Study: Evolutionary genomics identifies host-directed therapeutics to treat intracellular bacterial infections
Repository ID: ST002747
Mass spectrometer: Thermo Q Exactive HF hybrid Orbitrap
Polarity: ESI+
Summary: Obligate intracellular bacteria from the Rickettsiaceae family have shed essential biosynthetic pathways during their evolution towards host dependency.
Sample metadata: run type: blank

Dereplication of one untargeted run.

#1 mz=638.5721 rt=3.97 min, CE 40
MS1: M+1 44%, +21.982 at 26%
55.055: 39 "C4H7+", 57.071: 37 "C4H9+", 67.055: 53 "C5H7+", 69.071: 46 "C5H9+", 79.056: 32, 81.071: 48 "C6H9+", 203.093: 28 "C9H15O5+", 301.801: 97, 339.291: 100 "C21H39O3+", 577.826: 29, 603.535: 90
ID: diacylglycerol; DG 18:1_18:1; C39H72O5; [M+NH4]+.

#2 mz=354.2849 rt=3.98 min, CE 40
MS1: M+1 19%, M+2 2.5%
57.071: 7 "C4H9+", 59.050: 35 "C3H7O+", 87.045: 12 "C4H7O2+", 89.061: 3, 103.076: 100 "C5H11O2+", 175.134: 4
ID: C17H40NO6+; most likely C17H36O6 as [M+NH4]+. No structure assigned. Likely class: Organooxygen compounds.
Candidates for C17H36O6 [M+NH4]+, with the chance of each: CCCCOCCOCCOCOCCOCCOCCCC (0.38); something else (0.62)

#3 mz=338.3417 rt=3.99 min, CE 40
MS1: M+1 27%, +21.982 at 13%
55.055: 33 "C4H7+", 57.071: 36 "C4H9+", 67.055: 21 "C5H7+", 69.071: 38 "C5H9+", 71.086: 32 "C5H11+", 81.070: 23 "C6H9+", 83.086: 35 "C6H11+", 95.087: 29 "C7H11+", 97.102: 34 "C7H13+", 111.118: 16 "C8H15+", 303.304: 20, 321.317: 32 "C22H41O+ (loss of NH3)", 321.926: 15, 338.342: 100 "C22H44NO+ (precursor)"
ID: The ion is C22H44NO+.

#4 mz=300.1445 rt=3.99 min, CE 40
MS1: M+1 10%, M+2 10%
74.063: 3, 78.090: 2, 89.061: 2 "C4H9O2+", 93.058: 11 "C6H7N+•", 106.066: 47 "C7H8N+ (loss of C7H14O6)", 224.757: 3, 282.136: 6 "C14H20NO5+ (loss of H2O)", 283.174: 5, 300.145: 100 "C14H22NO6+ (precursor)"
ID: Formula only (level 4): C14H21NO6, [M+H]+.

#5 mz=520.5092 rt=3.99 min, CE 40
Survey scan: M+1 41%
55.055: 38 "C4H7+", 57.071: 21 "C4H9+", 67.055: 39 "C5H7+", 69.071: 33 "C5H9+", 79.055: 23 "C6H7+", 81.071: 26 "C6H9+", 82.066: 20 "C5H8N+", 83.086: 23 "C6H11+", 85.102: 21 "C6H13+", 102.128: 77 "C6H16N+", 264.269: 100, 280.264: 45, 502.500: 71 "C34H64NO+ (loss of H2O)", 520.511: 85 "C34H66NO2+ (precursor)"
ID: Fragments are those of a ceramide. Mass fits Cer 18:1;O2/16:0, C34H67NO3, as [M+H-H2O]+. Double-bond positions are not determined.

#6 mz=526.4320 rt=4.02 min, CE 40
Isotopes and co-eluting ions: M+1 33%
81.870: 17, 88.113: 22, 89.060: 100, 133.087: 53, 177.113: 21, 301.765: 34, 301.805: 75, 327.203: 80 "C14H31O8+ (loss of C13H29N)"
ID: The ion is C27H60NO8+. Likely class: Organooxygen compounds.

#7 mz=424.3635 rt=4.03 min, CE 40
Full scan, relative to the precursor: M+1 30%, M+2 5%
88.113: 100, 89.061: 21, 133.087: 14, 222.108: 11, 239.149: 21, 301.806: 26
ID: The ion is C22H50NO6+. Likely class: Organooxygen compounds.

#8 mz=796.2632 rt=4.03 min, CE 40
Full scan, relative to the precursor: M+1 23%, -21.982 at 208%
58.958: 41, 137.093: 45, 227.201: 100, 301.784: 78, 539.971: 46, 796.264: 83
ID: No confident match or formula.

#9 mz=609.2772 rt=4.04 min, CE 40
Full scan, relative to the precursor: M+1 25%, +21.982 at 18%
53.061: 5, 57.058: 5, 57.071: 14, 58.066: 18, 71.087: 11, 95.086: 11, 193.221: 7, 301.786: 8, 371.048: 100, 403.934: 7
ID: Unknown.

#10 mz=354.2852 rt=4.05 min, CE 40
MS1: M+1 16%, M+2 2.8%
55.055: 4, 57.071: 7 "C4H9+", 59.050: 37 "C3H7O+", 87.045: 11 "C4H7O2+", 101.097: 3, 103.076: 100 "C5H11O2+", 119.071: 4, 175.134: 4
ID: C17H40NO6+; most likely C17H36O6 as [M+NH4]+. No structure assigned. Likely class: Organooxygen compounds.
Candidates for C17H36O6 [M+NH4]+, with the chance of each: CCCCOCCOCCOCOCCOCCOCCCC (0.38); something else (0.62)

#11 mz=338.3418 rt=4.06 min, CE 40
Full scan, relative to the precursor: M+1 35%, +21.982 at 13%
55.055: 42 "C4H7+", 57.071: 57 "C4H9+", 67.055: 27 "C5H7+", 69.071: 60 "C5H9+", 71.087: 29 "C5H11+", 81.071: 27 "C6H9+", 83.086: 44 "C6H11+", 95.086: 32 "C7H11+", 97.102: 24 "C7H13+", 111.117: 20 "C8H15+", 301.806: 34, 303.304: 22, 321.316: 36, 338.343: 100 "C22H44NO+ (precursor)"
ID: The ion is C22H44NO+.

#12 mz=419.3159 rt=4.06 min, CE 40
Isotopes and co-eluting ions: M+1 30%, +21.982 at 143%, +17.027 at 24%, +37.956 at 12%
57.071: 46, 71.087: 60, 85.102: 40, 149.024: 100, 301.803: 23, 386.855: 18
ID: No confident match or formula.

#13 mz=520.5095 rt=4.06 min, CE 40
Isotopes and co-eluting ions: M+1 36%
55.055: 28 "C4H7+", 57.071: 20 "C4H9+", 67.055: 30 "C5H7+", 69.071: 26 "C5H9+", 79.055: 26 "C6H7+", 81.071: 23 "C6H9+", 82.066: 22 "C5H8N+", 83.087: 22 "C6H11+", 93.071: 22 "C7H9+", 102.128: 48 "C6H16N+", 264.269: 100 "C18H34N+", 280.264: 32, 502.498: 65, 520.509: 91 "C34H66NO2+ (precursor)"
ID: Level 3: Cer 18:1;O2/16:0 | C34H67NO3 | [M+H-H2O]+.

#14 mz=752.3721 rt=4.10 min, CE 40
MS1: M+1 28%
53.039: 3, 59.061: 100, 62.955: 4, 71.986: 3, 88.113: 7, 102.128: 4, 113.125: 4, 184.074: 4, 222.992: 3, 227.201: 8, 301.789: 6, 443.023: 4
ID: No annotation.

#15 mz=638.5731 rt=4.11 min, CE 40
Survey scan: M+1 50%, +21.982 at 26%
52.078: 22, 55.055: 44 "C4H7+", 57.071: 34 "C4H9+", 67.055: 43 "C5H7+", 69.071: 42 "C5H9+", 71.087: 20 "C5H11+", 83.087: 36 "C6H11+", 88.113: 38, 102.129: 25, 109.103: 23 "C8H13+", 215.261: 24, 301.788: 73, 339.291: 100 "C21H39O3+", 603.538: 75 "C39H71O4+ (loss of H2O + NH3)"
ID: The ion is C39H76NO5+. Likely class: Glycerolipids.

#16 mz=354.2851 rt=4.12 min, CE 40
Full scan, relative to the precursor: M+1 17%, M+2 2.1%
55.055: 4, 57.071: 6 "C4H9+", 59.050: 36 "C3H7O+", 72.082: 3, 87.045: 13 "C4H7O2+", 103.076: 100 "C5H11O2+", 119.071: 4 "C5H11O3+", 163.134: 4 "C8H19O3+ (loss of C9H21NO3)", 175.133: 5 "C9H19O3+ (loss of C8H21NO3)"
ID: C17H40NO6+; most likely C17H36O6 as [M+NH4]+. No structure assigned. Likely class: Organooxygen compounds.
Candidates for C17H36O6 [M+NH4]+, with the chance of each: CCCCOCCOCCOCOCCOCCOCCCC (0.38); something else (0.62)

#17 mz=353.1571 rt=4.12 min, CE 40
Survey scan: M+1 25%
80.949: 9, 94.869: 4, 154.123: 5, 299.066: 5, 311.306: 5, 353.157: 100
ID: Unassigned.

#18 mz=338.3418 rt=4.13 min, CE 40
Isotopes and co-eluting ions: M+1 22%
52.041: 17, 55.055: 42 "C4H7+", 57.071: 35 "C4H9+", 69.071: 60 "C5H9+", 71.087: 27 "C5H11+", 79.102: 17, 81.070: 23 "C6H9+", 83.086: 37 "C6H11+", 95.086: 32 "C7H11+", 97.102: 38 "C7H13+", 109.102: 21 "C8H13+", 242.772: 16, 301.793: 60, 338.342: 100 "C22H44NO+ (precursor)"
ID: The ion is C22H44NO+.

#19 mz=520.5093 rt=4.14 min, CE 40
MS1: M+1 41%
55.055: 25 "C4H7+", 57.071: 18 "C4H9+", 67.055: 30 "C5H7+", 69.071: 30 "C5H9+", 79.055: 28 "C6H7+", 81.071: 19 "C6H9+", 83.086: 20 "C6H11+", 93.071: 21 "C7H9+", 95.086: 28 "C7H11+", 102.128: 26 "C6H16N+", 264.269: 100, 280.265: 28 "C18H34NO+", 502.499: 61, 520.511: 89 "C34H66NO2+ (precursor)"
ID: [M+H-H2O]+ of Cer 18:1;O2/16:0, C34H67NO3 (rule-based lipid annotation).

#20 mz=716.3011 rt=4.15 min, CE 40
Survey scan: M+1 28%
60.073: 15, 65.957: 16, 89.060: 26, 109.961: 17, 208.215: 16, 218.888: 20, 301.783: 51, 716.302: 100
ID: No confident match or formula.

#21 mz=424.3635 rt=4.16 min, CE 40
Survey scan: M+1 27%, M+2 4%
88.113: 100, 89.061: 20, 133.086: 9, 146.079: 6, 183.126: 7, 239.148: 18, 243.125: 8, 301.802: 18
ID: The ion is C22H50NO6+. Likely class: Organooxygen compounds.

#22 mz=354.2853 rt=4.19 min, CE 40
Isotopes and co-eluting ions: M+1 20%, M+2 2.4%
55.055: 3, 57.071: 7 "C4H9+", 59.050: 38 "C3H7O+", 72.082: 3, 87.045: 11 "C4H7O2+", 89.061: 3, 101.097: 3, 103.076: 100 "C5H11O2+", 119.071: 4, 175.134: 4
ID: C17H40NO6+; most likely C17H36O6 as [M+NH4]+. No structure assigned. Likely class: Organooxygen compounds.
Candidates for C17H36O6 [M+NH4]+, with the chance of each: CCCCOCCOCCOCOCCOCCOCCCC (0.38); something else (0.62)

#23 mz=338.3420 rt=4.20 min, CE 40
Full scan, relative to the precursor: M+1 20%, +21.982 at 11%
55.055: 36 "C4H7+", 57.071: 59 "C4H9+", 67.055: 39 "C5H7+", 69.059: 21, 69.071: 77 "C5H9+", 81.071: 32 "C6H9+", 83.087: 56 "C6H11+", 86.026: 29, 89.928: 22, 95.087: 28 "C7H11+", 97.102: 40 "C7H13+", 301.789: 47, 321.317: 29 "C22H41O+ (loss of NH3)", 338.343: 100 "C22H44NO+ (precursor)"
ID: The ion is C22H44NO+.

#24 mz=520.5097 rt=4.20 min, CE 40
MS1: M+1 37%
55.055: 25 "C4H7+", 57.071: 15 "C4H9+", 67.055: 29 "C5H7+", 69.071: 27 "C5H9+", 79.055: 24 "C6H7+", 81.071: 23 "C6H9+", 82.066: 16 "C5H8N+", 83.087: 21 "C6H11+", 93.071: 23 "C7H9+", 102.129: 16 "C6H16N+", 264.269: 100, 280.265: 26 "C18H34NO+", 502.500: 72 "C34H64NO+ (loss of H2O)", 520.510: 88 "C34H66NO2+ (precursor)"
ID: Lipid: Cer 18:1;O2/16:0 (C34H67NO3, [M+H-H2O]+). Double-bond positions are not determined.

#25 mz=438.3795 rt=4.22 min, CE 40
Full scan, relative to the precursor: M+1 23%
89.060: 88, 102.129: 71, 113.061: 26 "C6H9O2+", 121.059: 18, 124.110: 18, 133.086: 42, 199.066: 20, 239.150: 100 "C10H23O6+ (loss of C13H29N)", 301.785: 32, 314.897: 22
ID: The ion is C23H52NO6+. Likely class: Organooxygen compounds.

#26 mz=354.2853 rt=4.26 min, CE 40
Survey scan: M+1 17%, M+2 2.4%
55.055: 3, 57.071: 5 "C4H9+", 59.050: 35 "C3H7O+", 87.045: 12 "C4H7O2+", 103.076: 100 "C5H11O2+", 119.071: 4, 163.134: 4, 175.134: 4
ID: C17H40NO6+; most likely C17H36O6 as [M+NH4]+. No structure assigned. Likely class: Organooxygen compounds.
Candidates for C17H36O6 [M+NH4]+, with the chance of each: CCCCOCCOCCOCOCCOCCOCCCC (0.38); something else (0.62)

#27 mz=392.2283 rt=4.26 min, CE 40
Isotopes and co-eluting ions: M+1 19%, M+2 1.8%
69.034: 10 "C4H5O+", 113.060: 100 "C6H9O2+", 149.024: 3
ID: The ion is C18H34NO8+.

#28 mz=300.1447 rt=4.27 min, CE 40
56.052: 3, 89.061: 4 "C4H9O2+", 93.058: 8 "C6H7N+•", 106.066: 43 "C7H8N+ (loss of C7H14O6)", 140.130: 3, 282.135: 4 "C14H20NO5+ (loss of H2O)", 300.145: 100 "C14H22NO6+ (precursor)"
ID: Formula only (level 4): C14H21NO6, [M+H]+.

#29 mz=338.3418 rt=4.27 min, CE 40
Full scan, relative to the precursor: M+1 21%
55.055: 24 "C4H7+", 57.071: 40 "C4H9+", 59.050: 37 "C3H7O+", 69.071: 31 "C5H9+", 71.086: 22 "C5H11+", 83.086: 51 "C6H11+", 97.102: 33 "C7H13+", 111.118: 20 "C8H15+", 130.831: 23, 287.322: 24, 301.805: 23, 303.306: 21 "C22H39+ (loss of H2O + NH3)", 321.317: 26 "C22H41O+ (loss of NH3)", 338.342: 100 "C22H44NO+ (precursor)"
ID: The ion is C22H44NO+.

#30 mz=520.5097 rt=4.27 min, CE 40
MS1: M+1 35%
55.055: 27 "C4H7+", 67.055: 28 "C5H7+", 69.071: 22 "C5H9+", 79.055: 21 "C6H7+", 81.071: 20 "C6H9+", 82.066: 16 "C5H8N+", 83.087: 19 "C6H11+", 93.071: 18 "C7H9+", 95.087: 21 "C7H11+", 264.269: 98 "C18H34N+", 280.263: 37, 301.797: 23, 502.498: 61, 520.510: 100 "C34H66NO2+ (precursor)"
ID: Level 3: Cer 18:1;O2/16:0 | C34H67NO3 | [M+H-H2O]+. Double-bond positions are not determined.

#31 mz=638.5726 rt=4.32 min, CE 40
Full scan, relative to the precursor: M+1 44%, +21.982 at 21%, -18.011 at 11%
55.055: 44 "C4H7+", 67.055: 50 "C5H7+", 69.071: 53 "C5H9+", 81.071: 46 "C6H9+", 83.086: 45 "C6H11+", 88.113: 32, 95.087: 25 "C7H11+", 102.128: 27, 215.259: 25, 287.862: 28, 301.798: 90, 339.291: 100 "C21H39O3+", 571.949: 24, 603.533: 97
ID: The ion is C39H76NO5+. Likely class: Glycerolipids.

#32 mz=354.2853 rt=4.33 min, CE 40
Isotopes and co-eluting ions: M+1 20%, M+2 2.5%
55.055: 3, 57.071: 6 "C4H9+", 59.050: 35 "C3H7O+", 87.045: 9 "C4H7O2+", 103.076: 100 "C5H11O2+", 163.134: 4, 175.134: 3
ID: C17H40NO6+; most likely C17H36O6 as [M+NH4]+. No structure assigned. Likely class: Organooxygen compounds.
Candidates for C17H36O6 [M+NH4]+, with the chance of each: CCCCOCCOCCOCOCCOCCOCCCC (0.38); something else (0.62)

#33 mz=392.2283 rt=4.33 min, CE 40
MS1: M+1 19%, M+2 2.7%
69.034: 11 "C4H5O+", 113.060: 100 "C6H9O2+"
ID: The ion is C18H34NO8+. Likely class: Carboxylic acids and derivatives.
